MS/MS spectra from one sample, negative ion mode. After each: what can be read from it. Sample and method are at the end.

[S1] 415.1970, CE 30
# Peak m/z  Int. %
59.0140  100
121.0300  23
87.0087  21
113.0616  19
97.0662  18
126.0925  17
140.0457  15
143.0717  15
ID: Composition C20H31O9-; not identified further. Estimated probability 0.98. Elutes at 1.7 min.
Fragment ions: 143.0717: C7H11O3-; 121.0300: C7H5O2-; 113.0616: C6H9O2-; 97.0662: C6H9O-; 87.0087: C3H3O3-; 59.0140: C2H3O2-

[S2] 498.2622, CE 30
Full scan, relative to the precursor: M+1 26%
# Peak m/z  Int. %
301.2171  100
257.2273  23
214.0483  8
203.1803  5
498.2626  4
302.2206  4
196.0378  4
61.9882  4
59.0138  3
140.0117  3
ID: lysophosphatidylethanolamine; LPE 20:5; C25H42NO7P; [M-H]-. Elutes at 1.8 min.
Fragment ions: 498.2626: C25H41NO7P- precursor; 301.2171: C20H29O2- (loss of C5H12NO5P); 257.2273: C19H29-; 214.0483: C5H13NO6P-; 203.1803: C15H23-

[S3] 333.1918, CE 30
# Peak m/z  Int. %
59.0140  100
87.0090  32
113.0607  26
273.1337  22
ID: Composition C16H29O7-; not identified further. This ion alone may not settle the call. Estimated probability 0.97. Elutes at 1.8 min.
Fragment ions: 273.1337: C13H21O6- (loss of C3H8O); 113.0607: C6H9O2-; 87.0090: C3H3O3-; 59.0140: C2H3O2-

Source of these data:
Mass spectrometer: Thermo Orbitrap ID-X Tribrid
Run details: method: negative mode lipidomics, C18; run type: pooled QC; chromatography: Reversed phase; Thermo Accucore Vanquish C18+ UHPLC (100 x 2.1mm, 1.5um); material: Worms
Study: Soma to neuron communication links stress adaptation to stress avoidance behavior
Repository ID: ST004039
